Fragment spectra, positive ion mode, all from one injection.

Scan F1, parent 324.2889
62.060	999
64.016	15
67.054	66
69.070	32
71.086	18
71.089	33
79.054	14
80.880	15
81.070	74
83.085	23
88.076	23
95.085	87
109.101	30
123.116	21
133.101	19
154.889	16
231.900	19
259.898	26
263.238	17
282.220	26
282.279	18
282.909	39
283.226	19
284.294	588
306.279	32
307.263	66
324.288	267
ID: Lipid: NAE 18:2 (C20H37NO2, [M+H]+). Double-bond position and branching are not determined. Observed at 8.5 min.
Assigned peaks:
- 62.060 = C2H8NO+
- 67.054 = C5H7+
- 81.070 = C6H9+
- 95.085 = C7H11+
- 307.263 = C20H35O2+ (NH3 lost)
- 324.288 = C20H38NO2+ (precursor)

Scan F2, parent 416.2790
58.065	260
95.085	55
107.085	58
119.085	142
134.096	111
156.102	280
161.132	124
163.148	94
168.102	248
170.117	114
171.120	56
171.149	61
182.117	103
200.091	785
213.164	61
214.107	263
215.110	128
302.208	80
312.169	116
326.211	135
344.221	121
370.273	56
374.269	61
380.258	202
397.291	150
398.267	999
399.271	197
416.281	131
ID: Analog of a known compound (CCC(C)c1c(O)c(C(=O)C2C3C(C)CC(C)CC3C=CC2C2(C)OC2C)c(O)n1C); mass difference -14.0157, -CH2. Formula C25H37NO4, [M+H]+. The scaffold is a hypothesis. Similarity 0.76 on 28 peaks. Observed at 8.4 min.
Assigned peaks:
- 95.085 = C7H11+
- 107.085 = C8H11+
- 119.085 = C9H11+
- 156.102 = C8H14NO2+
- 161.132 = C12H17+
- 163.148 = C12H19+
- 168.102 = C9H14NO2+
- 170.117 = C9H16NO2+
- 182.117 = C10H16NO2+
- 200.091 = C9H14NO4+
- 213.164 = C16H21+
- 214.107 = C10H16NO4+
- 326.211 = C21H28NO2+ (C4H10O2 lost)
- 344.221 = C21H30NO3+ (C4H8O lost)
- 370.273 = C24H36NO2+ (CH2O2 lost)
- 374.269 = C23H36NO3+ (C2H2O lost)
- 380.258 = C25H34NO2+ (2 H2O lost)
- 398.267 = C25H36NO3+ (H2O lost)
- 416.281 = C25H38NO4+ (precursor)

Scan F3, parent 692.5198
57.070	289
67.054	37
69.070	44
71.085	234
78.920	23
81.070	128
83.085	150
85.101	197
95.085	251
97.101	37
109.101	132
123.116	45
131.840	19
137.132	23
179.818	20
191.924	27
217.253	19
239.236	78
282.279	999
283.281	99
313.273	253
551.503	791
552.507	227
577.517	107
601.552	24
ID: phosphatidylethanolamine; PE 32:0; C37H74NO8P; [M+H]+. Observed at 8.5 min.
Assigned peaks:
- 57.070 = C4H9+
- 69.070 = C5H9+
- 71.085 = C5H11+
- 81.070 = C6H9+
- 83.085 = C6H11+
- 85.101 = C6H13+
- 95.085 = C7H11+
- 109.101 = C8H13+
- 123.116 = C9H15+
- 239.236 = C16H31O+
- 282.279 = C18H36NO+
- 313.273 = C19H37O3+
- 551.503 = C35H67O4+ (C2H8NO4P lost)

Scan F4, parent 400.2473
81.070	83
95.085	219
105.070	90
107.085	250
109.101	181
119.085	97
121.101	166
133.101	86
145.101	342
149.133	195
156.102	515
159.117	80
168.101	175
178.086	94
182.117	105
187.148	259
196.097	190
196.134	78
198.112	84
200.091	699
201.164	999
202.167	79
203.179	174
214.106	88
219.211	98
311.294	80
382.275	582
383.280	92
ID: Likely formula C24H33NO4 ([M+H]+, ion C24H34NO4+). Observed at 8.2 min.
Assigned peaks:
- 81.070 = C6H9+
- 95.085 = C7H11+
- 105.070 = C8H9+
- 107.085 = C8H11+
- 109.101 = C8H13+
- 119.085 = C9H11+
- 121.101 = C9H13+
- 133.101 = C10H13+
- 145.101 = C11H13+
- 149.133 = C11H17+
- 156.102 = C8H14NO2+
- 159.117 = C12H15+
- 168.101 = C9H14NO2+
- 178.086 = C10H12NO2+
- 182.117 = C10H16NO2+
- 187.148 = C14H19+
- 196.097 = C10H14NO3+
- 196.134 = C11H18NO2+
- 198.112 = C10H16NO3+
- 200.091 = C9H14NO4+
- 201.164 = C15H21+ (C9H13NO4 lost)
- 203.179 = C15H23+ (C9H11NO4 lost)
- 214.106 = C10H16NO4+ (C14H18 lost)
- 219.211 = C16H27+ (C8H7NO4 lost)
Chance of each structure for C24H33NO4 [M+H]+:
- CC=CC=CC1C=CC2CC(C)CCC2C1(C)C(=O)C1C(=O)NC(C(C)O)C1=O: 17%
- CC=CC=CC1C=CC2CC(C)CCC2C1(C)C(=O)C1=C(O)C(CO)N(C)C1=O (in silico): 7%
- none of these: 76%

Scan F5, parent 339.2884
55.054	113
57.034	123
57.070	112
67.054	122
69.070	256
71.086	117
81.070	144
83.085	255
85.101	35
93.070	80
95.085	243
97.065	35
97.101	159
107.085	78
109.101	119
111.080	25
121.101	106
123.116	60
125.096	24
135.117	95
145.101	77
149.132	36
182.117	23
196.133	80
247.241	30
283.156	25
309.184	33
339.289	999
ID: The ion is C21H39O3+. Likely class: Glycerolipids. Observed at 8.9 min.
Assigned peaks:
- 55.054 = C4H7+
- 57.034 = C3H5O+
- 57.070 = C4H9+
- 67.054 = C5H7+
- 69.070 = C5H9+
- 71.086 = C5H11+
- 81.070 = C6H9+
- 83.085 = C6H11+
- 85.101 = C6H13+
- 93.070 = C7H9+
- 95.085 = C7H11+
- 97.065 = C6H9O+
- 97.101 = C7H13+
- 107.085 = C8H11+
- 109.101 = C8H13+
- 111.080 = C7H11O+
- 121.101 = C9H13+
- 123.116 = C9H15+
- 125.096 = C8H13O+
- 135.117 = C10H15+
- 145.101 = C11H13+ (C10H26O3 lost)
- 149.132 = C11H17+ (C10H22O3 lost)
- 247.241 = C18H31+ (C3H8O3 lost)
- 339.289 = C21H39O3+ (precursor)

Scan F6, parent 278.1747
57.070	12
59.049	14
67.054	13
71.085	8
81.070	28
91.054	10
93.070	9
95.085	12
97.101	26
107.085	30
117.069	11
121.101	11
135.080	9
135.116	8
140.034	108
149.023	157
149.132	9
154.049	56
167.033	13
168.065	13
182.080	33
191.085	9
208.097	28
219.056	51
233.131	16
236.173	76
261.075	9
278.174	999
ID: Likely formula C16H23NO3 ([M+H]+, ion C16H24NO3+). Observed at 8.3 min.
Assigned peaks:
- 57.070 = C4H9+
- 59.049 = C3H7O+
- 67.054 = C5H7+
- 71.085 = C5H11+
- 81.070 = C6H9+ (C10H15NO3 lost)
- 91.054 = C7H7+ (C9H17NO3 lost)
- 93.070 = C7H9+ (C9H15NO3 lost)
- 95.085 = C7H11+ (C9H13NO3 lost)
- 97.101 = C7H13+ (C9H11NO3 lost)
- 107.085 = C8H11+ (C8H13NO3 lost)
- 117.069 = C9H9+ (C7H15NO3 lost)
- 121.101 = C9H13+ (C7H11NO3 lost)
- 135.080 = C9H11O+ (C7H13NO2 lost)
- 135.116 = C10H15+ (C6H9NO3 lost)
- 140.034 = C6H6NO3+ (C10H18 lost)
- 149.023 = C8H5O3+ (C8H19N lost)
- 149.132 = C11H17+ (C5H7NO3 lost)
- 154.049 = C7H8NO3+ (C9H16 lost)
- 168.065 = C8H10NO3+ (C8H14 lost)
- 182.080 = C9H12NO3+ (C7H12 lost)
- 208.097 = C11H14NO3+ (C5H10 lost)
- 278.174 = C16H24NO3+ (precursor)
Chance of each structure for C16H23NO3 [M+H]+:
- Cordypyridone B, C=CC1(C)CC(C)CC(C)C1c1c(O)ccn(O)c1=O: 8%
- CC1CC(C)C2c3c(ccn(O)c3=O)OC(C)C2(C)C1: 5%
- Hypocrellutin A, CC1CC(C)C2c3c(ccn(O)c3=O)OC(C)(C1)C2C: 5%
- C=CCC1CC(C)CC(C)C1c1c(O)ccn(O)c1=O: 5%
- none of these: 77%

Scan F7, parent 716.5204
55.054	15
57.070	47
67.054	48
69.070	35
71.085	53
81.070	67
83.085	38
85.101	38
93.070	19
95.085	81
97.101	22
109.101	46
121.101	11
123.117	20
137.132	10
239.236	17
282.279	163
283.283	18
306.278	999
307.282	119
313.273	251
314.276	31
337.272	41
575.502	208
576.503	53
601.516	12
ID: [M+H]+ of PE 34:2, C39H74NO8P. Observed at 8.3 min.
Assigned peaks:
- 57.070 = C4H9+
- 67.054 = C5H7+
- 71.085 = C5H11+
- 81.070 = C6H9+
- 95.085 = C7H11+
- 109.101 = C8H13+
- 282.279 = C18H36NO+
- 306.278 = C20H36NO+
- 313.273 = C19H37O3+
- 337.272 = C21H37O3+
- 575.502 = C37H67O4+ (C2H8NO4P lost)

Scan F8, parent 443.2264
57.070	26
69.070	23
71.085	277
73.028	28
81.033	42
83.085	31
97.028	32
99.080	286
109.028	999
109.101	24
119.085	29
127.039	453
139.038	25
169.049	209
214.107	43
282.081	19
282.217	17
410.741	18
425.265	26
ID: The ion is C22H35O9+. Observed at 8.6 min.
Assigned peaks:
- 71.085 = C5H11+
- 81.033 = C5H5O+
- 99.080 = C6H11O+
- 109.028 = C6H5O2+
- 127.039 = C6H7O3+
- 169.049 = C8H9O4+

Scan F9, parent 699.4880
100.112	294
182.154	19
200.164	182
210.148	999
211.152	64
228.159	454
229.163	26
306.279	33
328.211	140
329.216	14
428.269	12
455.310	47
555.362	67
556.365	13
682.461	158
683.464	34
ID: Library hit: Enniatin A; C36H63N3O9; [M+NH4]+; CCC(C)C1C(=O)OC(C(C)C)C(=O)N(C)C(C(C)CC)C(=O)OC(C(C)C)C(=O)N(C)C(C(C)CC)C(=O)OC(C(C)C)C(=O)N1C. Isomers are not excluded. Compound class: Organic acids and derivatives / Peptidomimetics. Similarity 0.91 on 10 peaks. Observed at 8.2 min.
Assigned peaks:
- 100.112 = C6H14N+
- 182.154 = C11H20NO+
- 200.164 = C11H22NO2+
- 210.148 = C12H20NO2+
- 228.159 = C12H22NO3+
- 328.211 = C17H30NO5+
- 455.310 = C24H43N2O6+
- 555.362 = C29H51N2O8+ (C7H16N2O lost)
- 682.461 = C36H64N3O9+ (NH3 lost)

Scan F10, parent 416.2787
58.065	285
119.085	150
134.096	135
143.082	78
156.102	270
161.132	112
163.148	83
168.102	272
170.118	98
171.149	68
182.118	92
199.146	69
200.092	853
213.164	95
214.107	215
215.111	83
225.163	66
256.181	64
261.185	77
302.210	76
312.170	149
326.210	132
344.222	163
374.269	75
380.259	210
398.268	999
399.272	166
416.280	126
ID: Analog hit: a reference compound | CCC(C)c1c(O)c(C(=O)C2C3C(C)CC(C)CC3C=CC2C2(C)OC2C)c(O)n1C | [M+H]+ | delta -14.0157 | -CH2. That gives C25H37NO4 ([M+H]+). The scaffold is a hypothesis. Observed at 9.0 min.
Assigned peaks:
- 119.085 = C9H11+
- 156.102 = C8H14NO2+
- 161.132 = C12H17+
- 163.148 = C12H19+
- 168.102 = C9H14NO2+
- 170.118 = C9H16NO2+
- 182.118 = C10H16NO2+
- 200.092 = C9H14NO4+
- 213.164 = C16H21+
- 214.107 = C10H16NO4+
- 225.163 = C17H21+ (C8H17NO4 lost)
- 261.185 = C17H25O2+ (C8H13NO2 lost)
- 302.210 = C19H28NO2+ (C6H10O2 lost)
- 326.210 = C21H28NO2+ (C4H10O2 lost)
- 344.222 = C21H30NO3+ (C4H8O lost)
- 374.269 = C23H36NO3+ (C2H2O lost)
- 380.259 = C25H34NO2+ (2 H2O lost)
- 398.268 = C25H36NO3+ (H2O lost)
- 416.280 = C25H38NO4+ (precursor)

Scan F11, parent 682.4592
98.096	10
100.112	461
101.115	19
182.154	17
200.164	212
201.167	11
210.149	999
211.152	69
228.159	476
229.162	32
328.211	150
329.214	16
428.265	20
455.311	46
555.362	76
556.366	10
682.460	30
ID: [M+H]+, C36H63N3O9, CCC(C)C1C(=O)OC(C(C)C)C(=O)N(C)C(C(C)CC)C(=O)OC(C(C)C)C(=O)N(C)C(C(C)CC)C(=O)OC(C(C)C)C(=O)N1C, Enniatin A [level 2] Stereochemistry is not determined. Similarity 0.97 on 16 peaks. Observed at 8.1 min.
Assigned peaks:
- 98.096 = C6H12N+
- 100.112 = C6H14N+
- 182.154 = C11H20NO+
- 200.164 = C11H22NO2+
- 210.149 = C12H20NO2+
- 228.159 = C12H22NO3+
- 328.211 = C17H30NO5+
- 428.265 = C22H38NO7+
- 455.311 = C24H43N2O6+
- 555.362 = C29H51N2O8+ (C7H13NO lost)
- 682.460 = C36H64N3O9+ (precursor)

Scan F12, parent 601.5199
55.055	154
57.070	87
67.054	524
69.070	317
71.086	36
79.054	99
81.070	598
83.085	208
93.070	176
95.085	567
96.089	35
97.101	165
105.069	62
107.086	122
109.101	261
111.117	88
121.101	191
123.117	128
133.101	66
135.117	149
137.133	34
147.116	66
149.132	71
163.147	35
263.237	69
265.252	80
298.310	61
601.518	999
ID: Likely formula C39H70O5 ([M+H-H2O]+, ion C39H69O4+). Likely class: Glycerolipids. Observed at 8.4 min.
Assigned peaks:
- 55.055 = C4H7+
- 57.070 = C4H9+
- 67.054 = C5H7+
- 69.070 = C5H9+
- 71.086 = C5H11+
- 79.054 = C6H7+
- 81.070 = C6H9+
- 83.085 = C6H11+
- 93.070 = C7H9+
- 95.085 = C7H11+
- 97.101 = C7H13+
- 105.069 = C8H9+
- 107.086 = C8H11+
- 109.101 = C8H13+
- 111.117 = C8H15+
- 121.101 = C9H13+
- 123.117 = C9H15+
- 133.101 = C10H13+
- 135.117 = C10H15+
- 137.133 = C10H17+
- 147.116 = C11H15+
- 149.132 = C11H17+
- 163.147 = C12H19+
- 263.237 = C18H31O+
- 265.252 = C18H33O+
- 601.518 = C39H69O4+ (precursor)

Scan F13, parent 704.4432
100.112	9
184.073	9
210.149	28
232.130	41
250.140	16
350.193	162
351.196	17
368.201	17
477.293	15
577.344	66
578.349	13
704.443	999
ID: Neutral formula C36H63N3O9 ([M+Na]+); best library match Enniatin A, SMILES CCC(C)C1C(=O)OC(C(C)C)C(=O)N(C)C(C(C)CC)C(=O)OC(C(C)C)C(=O)N(C)C(C(C)CC)C(=O)OC(C(C)C)C(=O)N1C. Regioisomers cannot be ruled out by MS2. (Peptidomimetics). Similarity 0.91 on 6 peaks. Observed at 8.1 min.
Assigned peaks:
- 210.149 = C12H20NO2+
- 232.130 = C12H19NNaO2+
- 577.344 = C29H50N2NaO8+ (C7H13NO lost)
- 704.443 = C36H63N3NaO9+ (precursor)

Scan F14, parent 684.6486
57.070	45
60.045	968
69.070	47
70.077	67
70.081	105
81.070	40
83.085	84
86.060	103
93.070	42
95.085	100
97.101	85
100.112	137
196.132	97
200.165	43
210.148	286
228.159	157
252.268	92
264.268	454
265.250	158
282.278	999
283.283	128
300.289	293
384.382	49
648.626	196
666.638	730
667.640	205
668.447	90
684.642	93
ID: Likely formula C42H85NO5 ([M+H]+, ion C42H86NO5+). Likely class: Sphingolipids. Observed at 8.6 min.
Assigned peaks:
- 57.070 = C4H9+
- 60.045 = C2H6NO+
- 69.070 = C5H9+
- 81.070 = C6H9+
- 83.085 = C6H11+
- 86.060 = C4H8NO+
- 93.070 = C7H9+
- 95.085 = C7H11+
- 97.101 = C7H13+
- 100.112 = C6H14N+
- 196.132 = C11H18NO2+
- 200.165 = C11H22NO2+
- 210.148 = C12H20NO2+
- 228.159 = C12H22NO3+
- 252.268 = C17H34N+
- 264.268 = C18H34N+
- 282.278 = C18H36NO+
- 300.289 = C18H38NO2+
- 384.382 = C24H50NO2+
- 648.626 = C42H82NO3+ (2 H2O lost)
- 666.638 = C42H84NO4+ (H2O lost)
- 684.642 = C42H86NO5+ (precursor)

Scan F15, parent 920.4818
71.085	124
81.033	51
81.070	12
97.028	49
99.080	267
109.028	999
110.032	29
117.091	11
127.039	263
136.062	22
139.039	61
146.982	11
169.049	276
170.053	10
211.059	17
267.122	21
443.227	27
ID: Likely formula C44H70O19 ([M+NH4]+, ion C44H74NO19+). Likely class: Saccharolipids. Observed at 8.9 min.
Assigned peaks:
- 71.085 = C5H11+
- 81.033 = C5H5O+
- 97.028 = C5H5O2+
- 99.080 = C6H11O+
- 109.028 = C6H5O2+
- 127.039 = C6H7O3+
- 139.039 = C7H7O3+
- 169.049 = C8H9O4+

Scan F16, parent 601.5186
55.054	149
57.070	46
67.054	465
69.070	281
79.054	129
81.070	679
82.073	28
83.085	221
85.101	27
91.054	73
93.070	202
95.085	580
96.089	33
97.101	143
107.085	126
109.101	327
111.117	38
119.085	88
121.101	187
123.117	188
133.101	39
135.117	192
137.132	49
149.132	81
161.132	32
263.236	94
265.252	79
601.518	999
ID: Likely formula C39H70O5 ([M+H-H2O]+, ion C39H69O4+). Likely class: Glycerolipids. Observed at 8.0 min.
Assigned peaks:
- 55.054 = C4H7+
- 57.070 = C4H9+
- 67.054 = C5H7+
- 69.070 = C5H9+
- 79.054 = C6H7+
- 81.070 = C6H9+
- 83.085 = C6H11+
- 85.101 = C6H13+
- 91.054 = C7H7+
- 93.070 = C7H9+
- 95.085 = C7H11+
- 97.101 = C7H13+
- 107.085 = C8H11+
- 109.101 = C8H13+
- 111.117 = C8H15+
- 119.085 = C9H11+
- 121.101 = C9H13+
- 123.117 = C9H15+
- 133.101 = C10H13+
- 135.117 = C10H15+
- 137.132 = C10H17+
- 149.132 = C11H17+
- 161.132 = C12H17+
- 263.236 = C18H31O+
- 265.252 = C18H33O+
- 601.518 = C39H69O4+ (precursor)

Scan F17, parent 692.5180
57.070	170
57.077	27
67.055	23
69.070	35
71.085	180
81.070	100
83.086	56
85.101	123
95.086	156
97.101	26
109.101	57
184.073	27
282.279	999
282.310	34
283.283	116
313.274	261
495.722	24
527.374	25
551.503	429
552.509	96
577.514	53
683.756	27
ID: PE 32:0, C37H74NO8P, [M+H]+; phosphatidylethanolamine by its class-specific fragments. Observed at 8.2 min.
Assigned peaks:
- 57.070 = C4H9+
- 71.085 = C5H11+
- 81.070 = C6H9+
- 83.086 = C6H11+
- 85.101 = C6H13+
- 95.086 = C7H11+
- 109.101 = C8H13+
- 282.279 = C18H36NO+
- 313.274 = C19H37O3+
- 551.503 = C35H67O4+ (C2H8NO4P lost)

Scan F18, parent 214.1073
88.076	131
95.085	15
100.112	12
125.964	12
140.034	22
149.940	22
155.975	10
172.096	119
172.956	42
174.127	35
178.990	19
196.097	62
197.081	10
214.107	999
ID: Ion formula probably C10H16NO4+. Possibly formed in the source. Observed at 8.8 min.
Assigned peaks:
- 88.076 = C4H10NO+ (C6H6O3 lost)
- 95.085 = C7H11+ (C3H5NO4 lost)
- 100.112 = C6H14N+ (C4H2O4 lost)
- 140.034 = C6H6NO3+ (C4H10O lost)
- 172.096 = C8H14NO3+ (C2H2O lost)
- 196.097 = C10H14NO3+ (H2O lost)
- 197.081 = C10H13O4+ (NH3 lost)
- 214.107 = C10H16NO4+ (precursor)

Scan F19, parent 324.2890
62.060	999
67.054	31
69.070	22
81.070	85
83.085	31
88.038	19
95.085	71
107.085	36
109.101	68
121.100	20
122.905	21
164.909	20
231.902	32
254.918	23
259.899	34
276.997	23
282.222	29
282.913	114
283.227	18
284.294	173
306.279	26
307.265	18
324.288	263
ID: N-acylethanolamine; NAE 18:2; C20H37NO2; [M+H]+. The chain is known only by its carbons and double bonds. Observed at 8.9 min.
Assigned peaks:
- 62.060 = C2H8NO+
- 81.070 = C6H9+
- 95.085 = C7H11+
- 109.101 = C8H13+
- 324.288 = C20H38NO2+ (precursor)

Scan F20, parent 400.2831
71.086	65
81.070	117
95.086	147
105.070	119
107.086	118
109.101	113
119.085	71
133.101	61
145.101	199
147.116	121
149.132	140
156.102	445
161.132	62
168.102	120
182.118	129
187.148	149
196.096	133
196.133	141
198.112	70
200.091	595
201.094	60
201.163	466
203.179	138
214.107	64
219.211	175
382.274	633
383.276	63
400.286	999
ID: Likely formula C25H37NO3 ([M+H]+, ion C25H38NO3+). Observed at 8.5 min.
Assigned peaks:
- 71.086 = C5H11+
- 81.070 = C6H9+
- 95.086 = C7H11+
- 105.070 = C8H9+
- 107.086 = C8H11+
- 109.101 = C8H13+
- 119.085 = C9H11+
- 133.101 = C10H13+
- 145.101 = C11H13+
- 147.116 = C11H15+
- 149.132 = C11H17+
- 156.102 = C8H14NO2+
- 161.132 = C12H17+
- 168.102 = C9H14NO2+
- 182.118 = C10H16NO2+
- 187.148 = C14H19+
- 196.096 = C10H14NO3+
- 196.133 = C11H18NO2+
- 198.112 = C10H16NO3+
- 201.163 = C15H21+ (C10H17NO3 lost)
- 203.179 = C15H23+ (C10H15NO3 lost)
- 219.211 = C16H27+ (C9H11NO3 lost)
- 382.274 = C25H36NO2+ (H2O lost)
- 400.286 = C25H38NO3+ (precursor)
Chance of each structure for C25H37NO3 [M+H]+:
- CC=C(C)C1C(C)=CC2CCCC(C)C2C1C(=O)C1=C(O)C(C(C)C)N(C)C1=O: 30%
- CC=C(C)C1C(C)=CC2CCCC(C)C2C1C(O)=C1C(=O)NC(C(C)CC)C1=O (in silico): 4%
- none of these: 66%

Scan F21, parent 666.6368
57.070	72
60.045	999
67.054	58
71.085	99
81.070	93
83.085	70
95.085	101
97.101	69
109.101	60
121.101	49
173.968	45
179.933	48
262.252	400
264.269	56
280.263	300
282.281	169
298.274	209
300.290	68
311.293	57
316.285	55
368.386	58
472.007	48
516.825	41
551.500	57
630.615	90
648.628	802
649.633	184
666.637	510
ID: The ion is C42H84NO4+. Observed at 8.8 min.
Assigned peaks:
- 57.070 = C4H9+
- 60.045 = C2H6NO+
- 67.054 = C5H7+
- 71.085 = C5H11+
- 81.070 = C6H9+
- 83.085 = C6H11+
- 95.085 = C7H11+
- 97.101 = C7H13+
- 109.101 = C8H13+
- 121.101 = C9H13+
- 262.252 = C18H32N+
- 264.269 = C18H34N+
- 280.263 = C18H34NO+
- 298.274 = C18H36NO2+
- 300.290 = C18H38NO2+
- 311.293 = C20H39O2+
- 316.285 = C18H38NO3+
- 630.615 = C42H80NO2+ (2 H2O lost)
- 648.628 = C42H82NO3+ (H2O lost)
- 666.637 = C42H84NO4+ (precursor)

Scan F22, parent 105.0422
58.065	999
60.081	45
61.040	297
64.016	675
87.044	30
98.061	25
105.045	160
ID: No annotation. Observed at 8.6 min.

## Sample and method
Species: Alternaria
MS platform: Q Exactive
Material: fungal culture extract
Extract: ethyl acetate
Method: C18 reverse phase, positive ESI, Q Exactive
Time: 3 weeks
Dataset: Chemical and Genetic Fungal Diversity
